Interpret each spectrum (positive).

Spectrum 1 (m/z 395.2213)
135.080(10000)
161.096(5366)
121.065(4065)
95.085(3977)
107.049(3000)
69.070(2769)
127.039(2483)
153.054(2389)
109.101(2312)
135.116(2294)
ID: Composition C25H31O4+; not identified further. RT 7.0 min.
Peaks:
  69.070: C5H9+
  95.085: C7H11+
  107.049: C7H7O+
  109.101: C8H13+
  121.065: C8H9O+
  127.039: C6H7O3+
  135.080: C9H11O+
  135.116: C10H15+
  153.054: C8H9O3+
  161.096: C11H13O+

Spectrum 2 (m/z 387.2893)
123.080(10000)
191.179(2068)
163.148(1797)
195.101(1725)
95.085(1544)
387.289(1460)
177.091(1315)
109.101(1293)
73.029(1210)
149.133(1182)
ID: Composition C25H39O3+; not identified further. RT 7.4 min.
Peaks:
  73.029: C3H5O2+
  95.085: C7H11+
  109.101: C8H13+
  123.080: C8H11O+
  149.133: C11H17+
  163.148: C12H19+
  177.091: C11H13O2+
  191.179: C14H23+ loss of C11H16O3
  195.101: C11H15O3+ loss of C14H24
  387.289: C25H39O3+ (precursor)

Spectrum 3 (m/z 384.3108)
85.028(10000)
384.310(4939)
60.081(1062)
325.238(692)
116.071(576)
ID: Level 3: CAR 15:1 | C22H41NO4 | [M+H]+. RT 6.9 min.
Peaks:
  60.081: C3H10N+
  85.028: C4H5O2+
  116.071: C5H10NO2+
  325.238: C19H33O4+ loss of C3H9N
  384.310: C22H42NO4+ (precursor)

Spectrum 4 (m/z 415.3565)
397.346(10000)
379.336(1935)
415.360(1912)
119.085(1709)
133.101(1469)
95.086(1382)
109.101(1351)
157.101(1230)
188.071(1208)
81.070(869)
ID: Composition C28H47O2+; not identified further. RT 7.2 min.
Peaks:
  81.070: C6H9+
  95.086: C7H11+
  109.101: C8H13+
  119.085: C9H11+
  133.101: C10H13+
  157.101: C12H13+
  379.336: C28H43+ loss of 2 H2O
  397.346: C28H45O+ loss of H2O
  415.360: C28H47O2+ (precursor)

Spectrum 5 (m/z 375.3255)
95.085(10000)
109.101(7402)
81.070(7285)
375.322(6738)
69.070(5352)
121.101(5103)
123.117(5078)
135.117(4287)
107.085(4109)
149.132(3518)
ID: Unassigned. RT 6.9 min.

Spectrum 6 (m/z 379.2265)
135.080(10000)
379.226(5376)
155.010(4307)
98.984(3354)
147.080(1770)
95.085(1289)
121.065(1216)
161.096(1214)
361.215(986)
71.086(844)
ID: Composition C25H31O3+; not identified further. RT 7.0 min.
Peaks:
  71.086: C5H11+
  95.085: C7H11+
  121.065: C8H9O+
  135.080: C9H11O+
  147.080: C10H11O+
  161.096: C11H13O+
  361.215: C25H29O2+ loss of H2O
  379.226: C25H31O3+ (precursor)

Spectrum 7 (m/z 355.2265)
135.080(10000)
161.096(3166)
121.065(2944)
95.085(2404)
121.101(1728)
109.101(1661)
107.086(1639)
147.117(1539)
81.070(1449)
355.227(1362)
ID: Composition C23H31O3+; not identified further. RT 7.2 min.
Peaks:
  81.070: C6H9+
  95.085: C7H11+
  107.086: C8H11+
  109.101: C8H13+
  121.065: C8H9O+
  121.101: C9H13+
  135.080: C9H11O+
  147.117: C11H15+
  161.096: C11H13O+ loss of C12H18O2
  355.227: C23H31O3+ (precursor)

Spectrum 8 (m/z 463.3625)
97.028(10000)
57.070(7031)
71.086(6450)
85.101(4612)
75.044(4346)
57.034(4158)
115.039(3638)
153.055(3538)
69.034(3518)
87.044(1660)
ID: Likely formula C25H50O7 ([M+H]+, ion C25H51O7+). RT 7.2 min.
Ranked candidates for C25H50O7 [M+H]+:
  sacrotride A, CCCCCCC(C)CCCCCCCCCOCC(O)COC1C(O)C(O)C(O)C1O, p=0.20
  CC(C)CCCCCCCCCCCCCCOCC(O)COC1C(O)C(O)C(O)C1O, p=0.09
  CCCCCCCCCCCCCCCCCOCC(O)COC1C(O)C(O)C(O)C1O (in silico), p=0.03
  none of these, p=0.68
Peaks:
  57.034: C3H5O+
  57.070: C4H9+
  69.034: C4H5O+
  71.086: C5H11+
  75.044: C3H7O2+
  85.101: C6H13+
  87.044: C4H7O2+
  97.028: C5H5O2+
  115.039: C5H7O3+
  153.055: C8H9O3+

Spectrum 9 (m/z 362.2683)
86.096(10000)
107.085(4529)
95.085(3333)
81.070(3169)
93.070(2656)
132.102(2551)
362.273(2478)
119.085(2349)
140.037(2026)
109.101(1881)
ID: Composition C22H36NO3+; not identified further. RT 7.2 min.
Peaks:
  81.070: C6H9+
  86.096: C5H12N+
  93.070: C7H9+
  95.085: C7H11+
  107.085: C8H11+
  109.101: C8H13+
  119.085: C9H11+
  132.102: C6H14NO2+
  362.273: C22H36NO3+ (precursor)

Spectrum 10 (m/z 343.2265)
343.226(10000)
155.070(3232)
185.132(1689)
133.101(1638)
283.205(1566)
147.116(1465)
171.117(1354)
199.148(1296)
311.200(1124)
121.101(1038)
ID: Composition C22H31O3+; not identified further. RT 7.4 min.
Ranked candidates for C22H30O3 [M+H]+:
  9,10-Deoxytridachione, CCC=C(C)C1C(C)=CC(C)=CC1(C)c1oc(OC)c(C)c(=O)c1C, p=0.24
  CCC1C2(C)C=C(C)C=C(C)C2C1(C)c1oc(OC)c(C)c(=O)c1C, p=0.05
  CCC=C(C)C=C(C)C=C(C)C=C(C)c1oc(OC)c(C)c(=O)c1C, p=0.04
  none of these, p=0.67
Peaks:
  121.101: C9H13+
  133.101: C10H13+
  147.116: C11H15+ loss of C11H16O3
  155.070: C8H11O3+ loss of C14H20
  171.117: C13H15+ loss of C9H16O3
  185.132: C14H17+ loss of C8H14O3
  199.148: C15H19+ loss of C7H12O3
  283.205: C20H27O+ loss of C2H4O2
  311.200: C21H27O2+ loss of CH4O
  343.226: C22H31O3+ (precursor)

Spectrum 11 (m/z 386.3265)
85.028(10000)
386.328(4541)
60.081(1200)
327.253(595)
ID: Lipid: CAR 15:0 (C22H43NO4, [M+H]+). RT 7.1 min.
Peaks:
  60.081: C3H10N+
  85.028: C4H5O2+
  327.253: C19H35O4+ loss of C3H9N
  386.328: C22H44NO4+ (precursor)

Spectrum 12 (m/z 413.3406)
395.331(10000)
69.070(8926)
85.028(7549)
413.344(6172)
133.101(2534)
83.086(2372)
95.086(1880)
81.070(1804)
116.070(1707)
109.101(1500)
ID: Not annotated. RT 7.3 min.

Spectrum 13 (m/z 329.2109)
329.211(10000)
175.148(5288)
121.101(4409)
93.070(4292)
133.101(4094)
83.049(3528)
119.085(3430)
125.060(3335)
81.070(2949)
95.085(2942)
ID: Composition C21H29O3+; not identified further. RT 7.0 min.
Peaks:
  81.070: C6H9+
  83.049: C5H7O+
  93.070: C7H9+
  95.085: C7H11+
  119.085: C9H11+
  121.101: C9H13+
  125.060: C7H9O2+
  133.101: C10H13+ loss of C11H16O3
  175.148: C13H19+ loss of C8H10O3
  329.211: C21H29O3+ (precursor)

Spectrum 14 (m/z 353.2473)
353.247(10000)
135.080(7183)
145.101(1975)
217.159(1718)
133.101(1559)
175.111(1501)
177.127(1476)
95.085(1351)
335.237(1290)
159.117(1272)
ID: Composition C24H33O2+; not identified further. RT 7.3 min.
Peaks:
  95.085: C7H11+
  133.101: C10H13+
  135.080: C9H11O+
  145.101: C11H13+
  159.117: C12H15+ loss of C12H18O2
  175.111: C12H15O+ loss of C12H18O
  177.127: C12H17O+ loss of C12H16O
  217.159: C15H21O+ loss of C9H12O
  335.237: C24H31O+ loss of H2O
  353.247: C24H33O2+ (precursor)

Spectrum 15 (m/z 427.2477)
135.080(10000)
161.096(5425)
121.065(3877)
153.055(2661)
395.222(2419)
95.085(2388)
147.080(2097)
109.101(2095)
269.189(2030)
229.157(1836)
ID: Composition C26H35O5+; not identified further. RT 7.2 min.
Peaks:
  95.085: C7H11+
  109.101: C8H13+
  121.065: C8H9O+
  135.080: C9H11O+
  147.080: C10H11O+
  153.055: C8H9O3+
  161.096: C11H13O+
  269.189: C19H25O+ loss of C7H10O4
  395.222: C25H31O4+ loss of CH4O

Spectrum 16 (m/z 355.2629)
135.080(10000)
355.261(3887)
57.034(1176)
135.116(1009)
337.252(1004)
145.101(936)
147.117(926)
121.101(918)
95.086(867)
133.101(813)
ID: Likely formula C24H34O2 ([M+H]+, ion C24H35O2+). RT 7.3 min.
Ranked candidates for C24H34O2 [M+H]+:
  CCC(=O)C1(C)C(C)CC2C3CCC4=CC(=O)CCC4(C)C3=CCC21C, p=0.16
  CCC(=O)C1(C)CCC2C3CC(C)C4=CC(=O)CCC4(C)C3=CCC21C, p=0.08
  CCC(=O)C1C(C)CC2C3CC(C)C4=CC(=O)CCC4(C)C3=CCC21C, p=0.08
  none of these, p=0.68
Peaks:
  57.034: C3H5O+
  95.086: C7H11+
  121.101: C9H13+
  133.101: C10H13+
  135.080: C9H11O+
  135.116: C10H15+
  145.101: C11H13+
  147.117: C11H15+
  337.252: C24H33O+ loss of H2O
  355.261: C24H35O2+ (precursor)

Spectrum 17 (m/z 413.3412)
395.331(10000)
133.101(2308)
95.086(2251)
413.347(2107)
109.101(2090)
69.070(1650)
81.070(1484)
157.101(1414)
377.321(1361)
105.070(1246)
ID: Composition C28H45O2+; not identified further. RT 6.8 min.
Ranked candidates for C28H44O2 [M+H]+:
  1alpha-hydroxyvitamin D2, C=C1C(=CC=C2CCCC3(C)C2CCC3C(C)C=CC(C)C(C)C)CC(O)CC1O, p=0.06
  3beta-hydroxyergosta-8,24(28)-dien-7-one, C=C(CCC(C)C1CCC2C3=C(CCC21C)C1(C)CCC(O)CC1CC3=O)C(C)C, p=0.05
  none of these, p=0.89
Peaks:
  69.070: C5H9+
  81.070: C6H9+
  95.086: C7H11+
  105.070: C8H9+
  109.101: C8H13+
  133.101: C10H13+
  157.101: C12H13+
  377.321: C28H41+ loss of 2 H2O
  395.331: C28H43O+ loss of H2O

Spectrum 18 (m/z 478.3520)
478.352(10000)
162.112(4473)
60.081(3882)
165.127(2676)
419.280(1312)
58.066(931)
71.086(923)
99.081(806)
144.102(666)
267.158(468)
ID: Ion formula probably C28H48NO5+. RT 7.0 min.
Peaks:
  58.066: C3H8N+
  60.081: C3H10N+
  71.086: C5H11+
  99.081: C6H11O+
  144.102: C7H14NO2+
  162.112: C7H16NO3+
  165.127: C11H17O+
  267.158: C15H23O4+
  419.280: C25H39O5+ loss of C3H9N
  478.352: C28H48NO5+ (precursor)

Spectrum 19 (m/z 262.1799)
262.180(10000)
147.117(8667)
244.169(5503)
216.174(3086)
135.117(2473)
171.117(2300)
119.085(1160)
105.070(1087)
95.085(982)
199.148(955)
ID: Composition C16H24NO2+; not identified further. RT 6.9 min.
Peaks:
  95.085: C7H11+ loss of C9H13NO2
  105.070: C8H9+ loss of C8H15NO2
  119.085: C9H11+ loss of C7H13NO2
  135.117: C10H15+ loss of C6H9NO2
  147.117: C11H15+ loss of C5H9NO2
  171.117: C13H15+ loss of C3H9NO2
  199.148: C15H19+ loss of CH5NO2
  216.174: C15H22N+ loss of CH2O2
  244.169: C16H22NO+ loss of H2O
  262.180: C16H24NO2+ (precursor)

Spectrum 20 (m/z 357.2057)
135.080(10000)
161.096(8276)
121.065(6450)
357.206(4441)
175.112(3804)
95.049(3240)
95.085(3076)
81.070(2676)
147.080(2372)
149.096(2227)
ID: Composition C22H29O4+; not identified further. RT 6.9 min.
Peaks:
  81.070: C6H9+
  95.049: C6H7O+
  95.085: C7H11+
  121.065: C8H9O+
  135.080: C9H11O+
  147.080: C10H11O+
  149.096: C10H13O+
  161.096: C11H13O+ loss of C11H16O3
  175.112: C12H15O+ loss of C10H14O3
  357.206: C22H29O4+ (precursor)

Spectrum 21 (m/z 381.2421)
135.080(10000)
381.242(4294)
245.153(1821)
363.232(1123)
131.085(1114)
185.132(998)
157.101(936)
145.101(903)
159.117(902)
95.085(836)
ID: Composition C25H33O3+; not identified further. RT 7.2 min.
Peaks:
  95.085: C7H11+
  131.085: C10H11+
  135.080: C9H11O+
  145.101: C11H13+
  157.101: C12H13+
  159.117: C12H15+
  185.132: C14H17+ loss of C11H16O3
  245.153: C16H21O2+ loss of C9H12O
  363.232: C25H31O2+ loss of H2O
  381.242: C25H33O3+ (precursor)

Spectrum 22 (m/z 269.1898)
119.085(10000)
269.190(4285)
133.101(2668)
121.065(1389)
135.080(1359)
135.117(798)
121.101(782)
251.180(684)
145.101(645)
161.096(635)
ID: Composition C19H25O+; not identified further. RT 7.2 min.
Peaks:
  119.085: C9H11+ loss of C10H14O
  121.065: C8H9O+ loss of C11H16
  121.101: C9H13+ loss of C10H12O
  133.101: C10H13+ loss of C9H12O
  135.080: C9H11O+ loss of C10H14
  135.117: C10H15+ loss of C9H10O
  145.101: C11H13+ loss of C8H12O
  161.096: C11H13O+ loss of C8H12
  251.180: C19H23+ loss of H2O
  269.190: C19H25O+ (precursor)

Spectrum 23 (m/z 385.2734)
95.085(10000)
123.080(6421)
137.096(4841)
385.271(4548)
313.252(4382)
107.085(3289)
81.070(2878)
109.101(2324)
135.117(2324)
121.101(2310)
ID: Composition C25H37O3+; not identified further. RT 7.3 min.
Peaks:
  81.070: C6H9+
  95.085: C7H11+
  107.085: C8H11+
  109.101: C8H13+
  121.101: C9H13+
  123.080: C8H11O+
  135.117: C10H15+
  137.096: C9H13O+
  313.252: C22H33O+ loss of C3H4O2
  385.271: C25H37O3+ (precursor)

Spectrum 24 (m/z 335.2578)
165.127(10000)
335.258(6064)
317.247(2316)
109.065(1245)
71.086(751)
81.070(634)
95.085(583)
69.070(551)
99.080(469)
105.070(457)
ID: Composition C21H35O3+; not identified further. RT 6.8 min.
Peaks:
  69.070: C5H9+
  71.086: C5H11+
  81.070: C6H9+
  95.085: C7H11+
  99.080: C6H11O+
  105.070: C8H9+
  109.065: C7H9O+
  165.127: C11H17O+ loss of C10H18O2
  317.247: C21H33O2+ loss of H2O
  335.258: C21H35O3+ (precursor)

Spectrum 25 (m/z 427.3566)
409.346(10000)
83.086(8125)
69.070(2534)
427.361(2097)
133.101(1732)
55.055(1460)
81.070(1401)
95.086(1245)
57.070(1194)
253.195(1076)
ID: Likely formula C29H46O2 ([M+H]+, ion C29H47O2+). RT 7.4 min.
Ranked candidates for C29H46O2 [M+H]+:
  7-Oxostigmasterol, CCC(C=CC(C)C1CCC2C3C(=O)C=C4CC(O)CCC4(C)C3CCC12C)C(C)C, p=0.16
  6-Hydroxystigmasta-4,22-dien-3-one, CCC(C=CC(C)C1CCC2C3CC(O)C4=CC(=O)CCC4(C)C3CCC12C)C(C)C, p=0.13
  CCC(C=CC(C)C1CCC2C3CC(=O)C4CC5OC5CC4(C)C3CCC12C)C(C)C, p=0.10
  none of these, p=0.61
Peaks:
  55.055: C4H7+
  57.070: C4H9+
  69.070: C5H9+
  81.070: C6H9+
  83.086: C6H11+
  95.086: C7H11+
  133.101: C10H13+
  253.195: C19H25+ loss of C10H22O2
  409.346: C29H45O+ loss of H2O
  427.361: C29H47O2+ (precursor)

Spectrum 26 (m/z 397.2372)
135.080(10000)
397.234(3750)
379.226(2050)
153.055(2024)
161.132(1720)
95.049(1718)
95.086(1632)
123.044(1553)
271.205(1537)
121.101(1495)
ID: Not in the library, but it fragments like a known compound (CC(=CCCc1ccoc1)CCC=C(C)CCCC(C)=Cc1oc(O)c(C)c1O) offset by -2.0157 = -H2. (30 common, 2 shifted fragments) Formula C25H32O4, [M+H]+. The scaffold is a hypothesis. RT 7.4 min.
Peaks:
  95.049: C6H7O+
  95.086: C7H11+
  121.101: C9H13+
  135.080: C9H11O+
  153.055: C8H9O3+
  161.132: C12H17+
  397.234: C25H33O4+ (precursor)

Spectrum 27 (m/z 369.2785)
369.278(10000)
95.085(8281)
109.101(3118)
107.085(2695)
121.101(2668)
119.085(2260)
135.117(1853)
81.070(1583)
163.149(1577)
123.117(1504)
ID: Composition C25H37O2+; not identified further. RT 7.4 min.
Ranked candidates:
  Variecolin, C=C(C)C1CCC2(C)CCC3(C)CC4C(C)CC(=O)C4C(C=O)=CCC3C12 as [M+H]+, p=0.06
  CC1=CCC2(C)C(=O)C3OCC(C)C3C2CC=C(C)C(O)CCC(C)=CCC1 as [M+H-H2O]+, p=0.06
  none of these, p=0.88
Peaks:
  81.070: C6H9+
  95.085: C7H11+
  107.085: C8H11+
  109.101: C8H13+
  119.085: C9H11+
  121.101: C9H13+
  123.117: C9H15+
  135.117: C10H15+
  163.149: C12H19+
  369.278: C25H37O2+ (precursor)

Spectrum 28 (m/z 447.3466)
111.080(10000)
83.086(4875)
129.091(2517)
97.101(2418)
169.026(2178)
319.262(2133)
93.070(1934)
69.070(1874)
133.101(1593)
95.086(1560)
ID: Composition C28H47O4+; not identified further. RT 6.8 min.
Peaks:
  69.070: C5H9+
  83.086: C6H11+
  93.070: C7H9+
  95.086: C7H11+
  97.101: C7H13+
  111.080: C7H11O+
  129.091: C7H13O2+
  133.101: C10H13+
  319.262: C21H35O2+ loss of C7H12O2

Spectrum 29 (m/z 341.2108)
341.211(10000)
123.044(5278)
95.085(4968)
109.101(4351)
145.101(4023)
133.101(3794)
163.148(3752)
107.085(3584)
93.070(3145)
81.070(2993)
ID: Composition C22H29O3+; not identified further. RT 6.8 min.
Peaks:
  81.070: C6H9+
  93.070: C7H9+
  95.085: C7H11+
  107.085: C8H11+
  109.101: C8H13+
  123.044: C7H7O2+
  133.101: C10H13+
  145.101: C11H13+ loss of C11H16O3
  163.148: C12H19+ loss of C10H10O3
  341.211: C22H29O3+ (precursor)

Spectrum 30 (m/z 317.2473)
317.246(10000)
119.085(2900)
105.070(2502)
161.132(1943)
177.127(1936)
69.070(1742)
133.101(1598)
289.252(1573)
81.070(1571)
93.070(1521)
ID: Composition C21H33O2+; not identified further. May be an in-source fragment of scan 24. RT 6.8 min.
Peaks:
  69.070: C5H9+
  81.070: C6H9+
  93.070: C7H9+
  105.070: C8H9+
  119.085: C9H11+ loss of C12H22O2
  133.101: C10H13+ loss of C11H20O2
  161.132: C12H17+ loss of C9H16O2
  177.127: C12H17O+ loss of C9H16O
  289.252: C20H33O+ loss of CO
  317.246: C21H33O2+ (precursor)

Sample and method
Source given for the study: environmental samples
Instrument: Q Exactive
Preparation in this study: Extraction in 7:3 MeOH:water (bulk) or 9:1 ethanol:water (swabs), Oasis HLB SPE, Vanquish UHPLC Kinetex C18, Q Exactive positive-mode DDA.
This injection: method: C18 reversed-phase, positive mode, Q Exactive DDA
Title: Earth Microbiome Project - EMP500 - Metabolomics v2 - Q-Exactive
